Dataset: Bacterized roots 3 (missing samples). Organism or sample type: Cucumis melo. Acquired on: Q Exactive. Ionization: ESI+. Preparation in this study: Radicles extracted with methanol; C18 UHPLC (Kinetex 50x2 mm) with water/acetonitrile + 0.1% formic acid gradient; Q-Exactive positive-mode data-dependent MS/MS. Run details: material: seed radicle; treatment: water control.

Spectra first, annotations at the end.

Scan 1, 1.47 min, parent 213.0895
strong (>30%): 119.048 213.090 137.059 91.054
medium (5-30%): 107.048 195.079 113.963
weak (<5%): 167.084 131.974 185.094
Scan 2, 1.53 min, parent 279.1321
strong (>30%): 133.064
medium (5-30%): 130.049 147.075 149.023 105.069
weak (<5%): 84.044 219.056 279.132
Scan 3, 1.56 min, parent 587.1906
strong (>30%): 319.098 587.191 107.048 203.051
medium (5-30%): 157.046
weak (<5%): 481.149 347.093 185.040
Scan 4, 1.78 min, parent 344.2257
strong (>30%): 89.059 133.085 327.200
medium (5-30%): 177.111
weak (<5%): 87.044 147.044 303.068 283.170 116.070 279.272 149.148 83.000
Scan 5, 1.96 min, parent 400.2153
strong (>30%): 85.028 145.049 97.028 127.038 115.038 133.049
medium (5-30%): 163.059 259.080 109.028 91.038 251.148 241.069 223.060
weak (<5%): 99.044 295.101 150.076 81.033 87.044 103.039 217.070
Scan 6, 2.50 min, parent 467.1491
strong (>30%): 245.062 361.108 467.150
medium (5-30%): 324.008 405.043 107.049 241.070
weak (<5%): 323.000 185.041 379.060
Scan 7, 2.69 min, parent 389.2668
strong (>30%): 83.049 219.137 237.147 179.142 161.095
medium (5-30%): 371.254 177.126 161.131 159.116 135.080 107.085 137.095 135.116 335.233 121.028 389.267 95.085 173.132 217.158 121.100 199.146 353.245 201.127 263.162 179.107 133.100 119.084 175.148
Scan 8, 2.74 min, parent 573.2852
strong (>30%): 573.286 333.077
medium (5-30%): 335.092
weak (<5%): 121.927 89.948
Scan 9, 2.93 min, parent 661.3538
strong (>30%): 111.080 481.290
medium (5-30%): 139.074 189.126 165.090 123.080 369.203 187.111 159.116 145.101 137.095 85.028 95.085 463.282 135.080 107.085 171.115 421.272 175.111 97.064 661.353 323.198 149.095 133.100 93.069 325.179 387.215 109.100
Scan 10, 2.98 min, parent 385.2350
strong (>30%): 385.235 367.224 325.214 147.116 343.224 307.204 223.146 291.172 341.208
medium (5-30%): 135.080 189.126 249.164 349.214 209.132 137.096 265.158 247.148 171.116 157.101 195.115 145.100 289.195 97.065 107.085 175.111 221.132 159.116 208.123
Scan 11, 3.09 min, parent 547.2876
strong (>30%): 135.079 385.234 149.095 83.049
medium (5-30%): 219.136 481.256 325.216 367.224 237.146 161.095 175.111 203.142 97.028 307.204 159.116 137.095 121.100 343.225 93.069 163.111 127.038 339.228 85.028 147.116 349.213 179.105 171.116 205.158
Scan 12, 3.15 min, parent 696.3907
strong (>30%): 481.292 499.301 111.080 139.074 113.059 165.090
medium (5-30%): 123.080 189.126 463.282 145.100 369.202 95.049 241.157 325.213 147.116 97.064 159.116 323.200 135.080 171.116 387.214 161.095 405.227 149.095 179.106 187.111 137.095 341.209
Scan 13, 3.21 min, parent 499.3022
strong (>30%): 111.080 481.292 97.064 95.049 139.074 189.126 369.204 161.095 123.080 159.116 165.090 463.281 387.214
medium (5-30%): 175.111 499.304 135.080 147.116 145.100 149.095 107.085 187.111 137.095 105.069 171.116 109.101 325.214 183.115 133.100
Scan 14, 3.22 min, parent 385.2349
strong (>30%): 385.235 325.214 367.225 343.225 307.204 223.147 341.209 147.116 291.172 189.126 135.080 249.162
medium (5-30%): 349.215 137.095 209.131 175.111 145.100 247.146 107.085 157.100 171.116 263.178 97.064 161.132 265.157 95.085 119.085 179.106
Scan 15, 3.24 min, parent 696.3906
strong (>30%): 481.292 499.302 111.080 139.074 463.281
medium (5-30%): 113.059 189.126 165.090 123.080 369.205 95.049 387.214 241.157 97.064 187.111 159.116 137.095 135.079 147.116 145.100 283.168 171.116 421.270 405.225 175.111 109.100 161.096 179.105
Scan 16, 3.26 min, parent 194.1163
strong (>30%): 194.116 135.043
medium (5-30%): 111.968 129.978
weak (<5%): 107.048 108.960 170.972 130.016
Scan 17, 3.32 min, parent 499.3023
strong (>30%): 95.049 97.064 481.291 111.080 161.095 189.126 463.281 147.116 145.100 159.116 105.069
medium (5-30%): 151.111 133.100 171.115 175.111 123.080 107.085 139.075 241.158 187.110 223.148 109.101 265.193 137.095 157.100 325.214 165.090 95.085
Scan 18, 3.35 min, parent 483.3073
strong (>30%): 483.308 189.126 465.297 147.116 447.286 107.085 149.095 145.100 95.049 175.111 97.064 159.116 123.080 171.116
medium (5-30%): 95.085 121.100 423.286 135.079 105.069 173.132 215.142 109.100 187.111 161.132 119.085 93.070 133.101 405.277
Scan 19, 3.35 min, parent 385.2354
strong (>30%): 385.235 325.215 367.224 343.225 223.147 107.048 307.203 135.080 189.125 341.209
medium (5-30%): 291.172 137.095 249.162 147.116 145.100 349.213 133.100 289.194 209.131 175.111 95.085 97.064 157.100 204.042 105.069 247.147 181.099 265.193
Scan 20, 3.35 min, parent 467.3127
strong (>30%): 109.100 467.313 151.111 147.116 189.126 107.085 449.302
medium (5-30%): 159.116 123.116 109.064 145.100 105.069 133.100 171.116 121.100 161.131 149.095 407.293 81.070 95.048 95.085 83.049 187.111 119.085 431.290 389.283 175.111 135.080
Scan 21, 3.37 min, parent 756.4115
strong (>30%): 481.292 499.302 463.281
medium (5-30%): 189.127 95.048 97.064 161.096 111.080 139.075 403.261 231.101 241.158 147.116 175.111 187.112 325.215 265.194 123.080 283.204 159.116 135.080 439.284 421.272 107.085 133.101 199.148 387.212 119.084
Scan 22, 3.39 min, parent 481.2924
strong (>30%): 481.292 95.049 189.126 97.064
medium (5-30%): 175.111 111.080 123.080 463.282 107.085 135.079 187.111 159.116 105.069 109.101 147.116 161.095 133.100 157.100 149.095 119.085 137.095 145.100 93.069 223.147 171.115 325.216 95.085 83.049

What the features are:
1 (213.0895): Ion formula C14H13O2+; adduct and structure open.
Peak assignments: m/z 91.054 C7H7+ | m/z 107.048 C7H7O+ | m/z 119.048 C8H7O+ | m/z 137.059 C8H9O2+ | m/z 195.079 C14H11O+ | m/z 213.090 precursor
2 (279.1321): Likely formula C14H18N2O4 ([M+H]+, ion C14H19N2O4+). Class: Carboxylic acids and derivatives.
Peak assignments: m/z 105.069 C8H9+ | m/z 130.049 C5H8NO3+ | m/z 133.064 C9H9O+ | m/z 147.075 C5H11N2O3+ | m/z 149.023 C8H5O3+ | m/z 279.132 precursor
Possible structures for C14H18N2O4 [M+H]+ (probability): NC(=O)CCC(NCC=Cc1ccc(O)cc1)C(=O)O (in silico), p=8% | NC(CCC(=O)NC1CCOc2ccccc21)C(=O)O (in silico), p=5% | not listed, p=87%
3 (587.1906): Likely formula C24H36O15 ([M+Na]+, ion C24H36NaO15+). Class: Fatty Acyls. (p = 0.97).
Peak assignments: m/z 107.048 C7H7O+ | m/z 157.046 C5H10NaO4+ | m/z 203.051 C6H12NaO6+ | m/z 319.098 C11H20NaO9+ | m/z 481.149 C17H30NaO14+ | m/z 587.191 precursor
Possible structures for C24H36O15 [M+Na]+ (probability): CC(C)(OC1OC(CO)C(O)C(O)C1O)C(O)C(=O)OCc1ccc(OC2OC(CO)C(O)C(O)C2O)cc1, p=45% | CC(C)(O)C(OC1OC(CO)C(O)C(O)C1O)C(=O)OCc1ccc(OC2OC(CO)C(O)C(O)C2O)cc1 (in silico), p=3% | not listed, p=52%
4 (344.2257): [M+NH4]+ of C14H30O8: heptaethylene glycol, OCCOCCOCCOCCOCCOCCOCCO. Class: Organooxygen compounds.
Peak assignments: m/z 87.044 C4H7O2+ | m/z 89.059 C4H9O2+ | m/z 133.085 C6H13O3+ | m/z 147.044 C9H7O2+ | m/z 177.111 C8H17O4+ | m/z 327.200 C14H31O8+
Possible structures for C14H30O8 [M+NH4]+ (probability): heptaethylene glycol, OCCOCCOCCOCCOCCOCCOCCO, p=95% | not listed, p=5%
5 (400.2153): Likely formula C16H30O10 ([M+NH4]+, ion C16H34NO10+). (p = 1.00).
Peak assignments: m/z 81.033 C5H5O+ | m/z 85.028 C4H5O2+ | m/z 91.038 C3H7O3+ | m/z 97.028 C5H5O2+ | m/z 99.044 C5H7O2+ | m/z 109.028 C6H5O2+ | m/z 115.038 C5H7O3+ | m/z 127.038 C6H7O3+ | m/z 133.049 C5H9O4+ | m/z 145.049 C6H9O4+ | m/z 150.076 C5H12NO4+ | m/z 163.059 C6H11O5+ | m/z 251.148 C11H23O6+
Possible structures for C16H30O10 [M+NH4]+ (probability): CC(C)CCOC1OC(COC2OCC(O)C(O)C2O)C(O)C(O)C1O, p=13% | CCCCCOC1OC(COC2OCC(O)C(O)C2O)C(O)C(O)C1O (in silico), p=7% | not listed, p=80%
6 (467.1491): Likely formula C20H28O11 ([M+Na]+, ion C20H28NaO11+).
Peak assignments: m/z 107.049 C7H7O+ | m/z 241.070 C11H13O6+ | m/z 245.062 C8H14NaO7+ | m/z 324.008 C11H9NaO10+• | m/z 361.108 C13H22NaO10+ | m/z 467.150 precursor
7 (389.2668): Ion formula C24H37O4+; adduct and structure open.
Peak assignments: m/z 83.049 C5H7O+ | m/z 95.085 C7H11+ | m/z 107.085 C8H11+ | m/z 119.084 C9H11+ | m/z 121.028 C7H5O2+ | m/z 121.100 C9H13+ | m/z 133.100 C10H13+ | m/z 135.080 C9H11O+ | m/z 135.116 C10H15+ | m/z 137.095 C9H13O+ | m/z 159.116 C12H15+ | m/z 161.095 C11H13O+ | m/z 161.131 C12H17+ | m/z 173.132 C13H17+ | m/z 175.148 C13H19+ | m/z 177.126 C12H17O+ | m/z 179.142 C12H19O+ | m/z 201.127 C14H17O+ | m/z 217.158 C15H21O+ | m/z 219.137 C14H19O2+ | m/z 237.147 C14H21O3+ | m/z 263.162 C16H23O3+ | m/z 353.245 C24H33O2+ | m/z 371.254 C24H35O3+ | m/z 389.267 precursor
8 (573.2852): Ion formula C26H46NaO12+; adduct and structure open. (p = 0.91).
Peak assignments: m/z 333.077 C11H18NaO10+ | m/z 335.092 C11H20NaO10+ | m/z 573.286 precursor
9 (661.3538): Ion formula C36H53O11+; adduct and structure open.
Peak assignments: m/z 85.028 C4H5O2+ | m/z 93.069 C7H9+ | m/z 95.085 C7H11+ | m/z 97.064 C6H9O+ | m/z 107.085 C8H11+ | m/z 109.100 C8H13+ | m/z 111.080 C7H11O+ | m/z 123.080 C8H11O+ | m/z 133.100 C10H13+ | m/z 135.080 C9H11O+ | m/z 137.095 C9H13O+ | m/z 139.074 C8H11O2+ | m/z 145.101 C11H13+ | m/z 149.095 C10H13O+ | m/z 159.116 C12H15+ | m/z 165.090 C10H13O2+ | m/z 171.115 C13H15+ | m/z 175.111 C12H15O+ | m/z 187.111 C13H15O+ | m/z 189.126 C13H17O+ | m/z 323.198 C22H27O2+ | m/z 325.179 C21H25O3+ | m/z 369.203 C23H29O4+ | m/z 387.215 C23H31O5+ | m/z 421.272 C28H37O3+ | m/z 463.282 C30H39O4+ | m/z 481.290 C30H41O5+ | m/z 661.353 precursor
10 (385.2350): Ion formula C24H33O4+; adduct and structure open. Class: Steroids and steroid derivatives.
Peak assignments: m/z 97.065 C6H9O+ | m/z 107.085 C8H11+ | m/z 135.080 C9H11O+ | m/z 137.096 C9H13O+ | m/z 145.100 C11H13+ | m/z 147.116 C11H15+ | m/z 157.101 C12H13+ | m/z 159.116 C12H15+ | m/z 171.116 C13H15+ | m/z 175.111 C12H15O+ | m/z 189.126 C13H17O+ | m/z 195.115 C15H15+ | m/z 208.123 C16H16+• | m/z 209.132 C16H17+ | m/z 221.132 C17H17+ | m/z 223.146 C17H19+ | m/z 289.195 C22H25+ | m/z 291.172 C21H23O+ | m/z 307.204 C22H27O+ | m/z 325.214 C22H29O2+ | m/z 341.208 C22H29O3+ | m/z 343.224 C22H31O3+ | m/z 349.214 C24H29O2+ | m/z 367.224 C24H31O3+ | m/z 385.235 precursor
11 (547.2876): Ion formula C30H43O9+; adduct and structure open. (p = 0.97).
Peak assignments: m/z 83.049 C5H7O+ | m/z 85.028 C4H5O2+ | m/z 93.069 C7H9+ | m/z 97.028 C5H5O2+ | m/z 121.100 C9H13+ | m/z 127.038 C6H7O3+ | m/z 135.079 C9H11O+ | m/z 137.095 C9H13O+ | m/z 147.116 C11H15+ | m/z 149.095 C10H13O+ | m/z 159.116 C12H15+ | m/z 161.095 C11H13O+ | m/z 163.111 C11H15O+ | m/z 171.116 C13H15+ | m/z 175.111 C12H15O+ | m/z 179.105 C11H15O2+ | m/z 203.142 C14H19O+ | m/z 205.158 C14H21O+ | m/z 219.136 C14H19O2+ | m/z 237.146 C14H21O3+ | m/z 307.204 C22H27O+ | m/z 343.225 C22H31O3+ | m/z 349.213 C24H29O2+ | m/z 367.224 C24H31O3+ | m/z 385.234 C24H33O4+ | m/z 481.256 C29H37O6+
12 (696.3907): [M+NH4]+ of C36H54O12. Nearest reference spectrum arvenin III, CC(C)(O)C=CC(=O)C(C)(O)C1C(O)CC2(C)C3CC=C4C(CC(OC5OC(CO)C(O)C(O)C5O)C(=O)C4(C)C)C3(C)C(=O)CC12C; the fit is partial, so an isomer is as likely.
Peak assignments: m/z 95.049 C6H7O+ | m/z 97.064 C6H9O+ | m/z 111.080 C7H11O+ | m/z 113.059 C6H9O2+ | m/z 123.080 C8H11O+ | m/z 135.080 C9H11O+ | m/z 137.095 C9H13O+ | m/z 139.074 C8H11O2+ | m/z 145.100 C11H13+ | m/z 147.116 C11H15+ | m/z 149.095 C10H13O+ | m/z 159.116 C12H15+ | m/z 161.095 C11H13O+ | m/z 171.116 C13H15+ | m/z 187.111 C13H15O+ | m/z 189.126 C13H17O+ | m/z 241.157 C17H21O+ | m/z 341.209 C22H29O3+ | m/z 387.214 C23H31O5+ | m/z 499.301 C30H43O6+
13 (499.3022): Ion formula C30H43O6+; adduct and structure open.
Peak assignments: m/z 95.049 C6H7O+ | m/z 97.064 C6H9O+ | m/z 105.069 C8H9+ | m/z 107.085 C8H11+ | m/z 109.101 C8H13+ | m/z 111.080 C7H11O+ | m/z 123.080 C8H11O+ | m/z 133.100 C10H13+ | m/z 135.080 C9H11O+ | m/z 137.095 C9H13O+ | m/z 139.074 C8H11O2+ | m/z 145.100 C11H13+ | m/z 147.116 C11H15+ | m/z 149.095 C10H13O+ | m/z 159.116 C12H15+ | m/z 161.095 C11H13O+ | m/z 165.090 C10H13O2+ | m/z 171.116 C13H15+ | m/z 175.111 C12H15O+ | m/z 183.115 C14H15+ | m/z 187.111 C13H15O+ | m/z 189.126 C13H17O+ | m/z 325.214 C22H29O2+ | m/z 369.204 C23H29O4+ | m/z 387.214 C23H31O5+ | m/z 463.281 C30H39O4+ | m/z 481.292 C30H41O5+ | m/z 499.304 precursor
14 (385.2349): Ion formula C24H33O4+; adduct and structure open. May be an in-source fragment.
Peak assignments: m/z 95.085 C7H11+ | m/z 97.064 C6H9O+ | m/z 107.085 C8H11+ | m/z 119.085 C9H11+ | m/z 135.080 C9H11O+ | m/z 137.095 C9H13O+ | m/z 145.100 C11H13+ | m/z 147.116 C11H15+ | m/z 157.100 C12H13+ | m/z 161.132 C12H17+ | m/z 171.116 C13H15+ | m/z 175.111 C12H15O+ | m/z 179.106 C11H15O2+ | m/z 189.126 C13H17O+ | m/z 209.131 C16H17+ | m/z 223.147 C17H19+ | m/z 249.162 C19H21+ | m/z 263.178 C20H23+ | m/z 265.157 C19H21O+ | m/z 291.172 C21H23O+ | m/z 307.204 C22H27O+ | m/z 325.214 C22H29O2+ | m/z 341.209 C22H29O3+ | m/z 343.225 C22H31O3+ | m/z 349.215 C24H29O2+ | m/z 367.225 C24H31O3+ | m/z 385.235 precursor
15 (696.3906): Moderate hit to arvenin III, CC(C)(O)C=CC(=O)C(C)(O)C1C(O)CC2(C)C3CC=C4C(CC(OC5OC(CO)C(O)C(O)C5O)C(=O)C4(C)C)C3(C)C(=O)CC12C; C36H54O12 as [M+NH4]+. The formula is firmer than the structure.
Peak assignments: m/z 95.049 C6H7O+ | m/z 97.064 C6H9O+ | m/z 109.100 C8H13+ | m/z 111.080 C7H11O+ | m/z 113.059 C6H9O2+ | m/z 123.080 C8H11O+ | m/z 135.079 C9H11O+ | m/z 137.095 C9H13O+ | m/z 139.074 C8H11O2+ | m/z 145.100 C11H13+ | m/z 147.116 C11H15+ | m/z 159.116 C12H15+ | m/z 161.096 C11H13O+ | m/z 171.116 C13H15+ | m/z 175.111 C12H15O+ | m/z 187.111 C13H15O+ | m/z 189.126 C13H17O+ | m/z 241.157 C17H21O+ | m/z 369.205 C23H29O4+ | m/z 387.214 C23H31O5+ | m/z 499.302 C30H43O6+
16 (194.1163): Ion formula C11H16NO2+; adduct and structure open. (p = 1.00).
Peak assignments: m/z 107.048 C7H7O+ | m/z 135.043 C8H7O2+ | m/z 194.116 precursor
Possible structures for C11H16NO2 [M]+ (probability): (4-carboxyphenyl)methyl-trimethylazanium, C[N+](C)(C)Cc1ccc(C(=O)O)cc1, p=37% | not listed, p=63%
17 (499.3023): Ion formula C30H43O6+; adduct and structure open.
Peak assignments: m/z 95.049 C6H7O+ | m/z 95.085 C7H11+ | m/z 97.064 C6H9O+ | m/z 105.069 C8H9+ | m/z 107.085 C8H11+ | m/z 109.101 C8H13+ | m/z 111.080 C7H11O+ | m/z 123.080 C8H11O+ | m/z 133.100 C10H13+ | m/z 137.095 C9H13O+ | m/z 139.075 C8H11O2+ | m/z 145.100 C11H13+ | m/z 147.116 C11H15+ | m/z 151.111 C10H15O+ | m/z 157.100 C12H13+ | m/z 159.116 C12H15+ | m/z 161.095 C11H13O+ | m/z 165.090 C10H13O2+ | m/z 171.115 C13H15+ | m/z 175.111 C12H15O+ | m/z 187.110 C13H15O+ | m/z 189.126 C13H17O+ | m/z 223.148 C17H19+ | m/z 241.158 C17H21O+ | m/z 265.193 C20H25+ | m/z 325.214 C22H29O2+ | m/z 463.281 C30H39O4+ | m/z 481.291 C30H41O5+
18 (483.3073): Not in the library, but it fragments like Cucurbitacin D (CC(C)(O)C=CC(=O)C(C)(O)C1C(O)CC2(C)C3CC=C4C(CC(O)C(=O)C4(C)C)C3(C)C(=O)CC12C) offset by -34.0055 = -H2O2. So [M+H]+ of C30H42O5. The link is tentative.
Peak assignments: m/z 93.070 C7H9+ | m/z 95.049 C6H7O+ | m/z 95.085 C7H11+ | m/z 97.064 C6H9O+ | m/z 105.069 C8H9+ | m/z 107.085 C8H11+ | m/z 109.100 C8H13+ | m/z 119.085 C9H11+ | m/z 121.100 C9H13+ | m/z 123.080 C8H11O+ | m/z 133.101 C10H13+ | m/z 135.079 C9H11O+ | m/z 145.100 C11H13+ | m/z 147.116 C11H15+ | m/z 149.095 C10H13O+ | m/z 159.116 C12H15+ | m/z 161.132 C12H17+ | m/z 171.116 C13H15+ | m/z 175.111 C12H15O+ | m/z 187.111 C13H15O+ | m/z 189.126 C13H17O+ | m/z 405.277 C28H37O2+ | m/z 423.286 C28H39O3+ | m/z 447.286 C30H39O3+ | m/z 465.297 C30H41O4+ | m/z 483.308 precursor
19 (385.2354): Ion formula C24H33O4+; adduct and structure open. (p = 1.00).
Peak assignments: m/z 95.085 C7H11+ | m/z 97.064 C6H9O+ | m/z 105.069 C8H9+ | m/z 107.048 C7H7O+ | m/z 133.100 C10H13+ | m/z 135.080 C9H11O+ | m/z 137.095 C9H13O+ | m/z 145.100 C11H13+ | m/z 147.116 C11H15+ | m/z 157.100 C12H13+ | m/z 175.111 C12H15O+ | m/z 189.125 C13H17O+ | m/z 209.131 C16H17+ | m/z 223.147 C17H19+ | m/z 249.162 C19H21+ | m/z 265.193 C20H25+ | m/z 289.194 C22H25+ | m/z 291.172 C21H23O+ | m/z 307.203 C22H27O+ | m/z 325.215 C22H29O2+ | m/z 341.209 C22H29O3+ | m/z 343.225 C22H31O3+ | m/z 349.213 C24H29O2+ | m/z 367.224 C24H31O3+ | m/z 385.235 precursor
20 (467.3127): Ion formula C30H43O4+; adduct and structure open. (p = 0.97).
Peak assignments: m/z 81.070 C6H9+ | m/z 83.049 C5H7O+ | m/z 95.048 C6H7O+ | m/z 95.085 C7H11+ | m/z 105.069 C8H9+ | m/z 107.085 C8H11+ | m/z 109.064 C7H9O+ | m/z 109.100 C8H13+ | m/z 119.085 C9H11+ | m/z 121.100 C9H13+ | m/z 123.116 C9H15+ | m/z 133.100 C10H13+ | m/z 135.080 C9H11O+ | m/z 145.100 C11H13+ | m/z 147.116 C11H15+ | m/z 149.095 C10H13O+ | m/z 151.111 C10H15O+ | m/z 159.116 C12H15+ | m/z 161.131 C12H17+ | m/z 171.116 C13H15+ | m/z 175.111 C12H15O+ | m/z 187.111 C13H15O+ | m/z 189.126 C13H17O+ | m/z 389.283 C28H37O+ | m/z 407.293 C28H39O2+ | m/z 431.290 C30H39O2+ | m/z 449.302 C30H41O3+ | m/z 467.313 precursor
21 (756.4115): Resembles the [M+NH4]+ spectrum of Cucurbitacin B 2-O-beta-D-glucoside (CC(=O)OC(C)(C)C=CC(=O)C(C)(O)C1C(O)CC2(C)C3CC=C4C(CC(OC5OC(CO)C(O)C(O)C5O)C(=O)C4(C)C)C3(C)C(=O)CC12C, m/z 738.4059); the precursor differs by +H2O. Ion formula C38H62NO14+. The scaffold is a hypothesis.
Peak assignments: m/z 95.048 C6H7O+ | m/z 97.064 C6H9O+ | m/z 107.085 C8H11+ | m/z 111.080 C7H11O+ | m/z 119.084 C9H11+ | m/z 123.080 C8H11O+ | m/z 133.101 C10H13+ | m/z 135.080 C9H11O+ | m/z 139.075 C8H11O2+ | m/z 147.116 C11H15+ | m/z 159.116 C12H15+ | m/z 161.096 C11H13O+ | m/z 175.111 C12H15O+ | m/z 187.112 C13H15O+ | m/z 189.127 C13H17O+ | m/z 231.101 C14H15O3+ | m/z 325.215 C22H29O2+ | m/z 499.302 C30H43O6+
22 (481.2924): Ion formula C30H41O5+; adduct and structure open. Class: Steroids and steroid derivatives.
Peak assignments: m/z 83.049 C5H7O+ | m/z 93.069 C7H9+ | m/z 95.049 C6H7O+ | m/z 95.085 C7H11+ | m/z 97.064 C6H9O+ | m/z 105.069 C8H9+ | m/z 107.085 C8H11+ | m/z 109.101 C8H13+ | m/z 111.080 C7H11O+ | m/z 119.085 C9H11+ | m/z 123.080 C8H11O+ | m/z 133.100 C10H13+ | m/z 135.079 C9H11O+ | m/z 137.095 C9H13O+ | m/z 145.100 C11H13+ | m/z 147.116 C11H15+ | m/z 149.095 C10H13O+ | m/z 157.100 C12H13+ | m/z 159.116 C12H15+ | m/z 161.095 C11H13O+ | m/z 171.115 C13H15+ | m/z 175.111 C12H15O+ | m/z 187.111 C13H15O+ | m/z 189.126 C13H17O+ | m/z 223.147 C17H19+ | m/z 463.282 C30H39O4+ | m/z 481.292 precursor
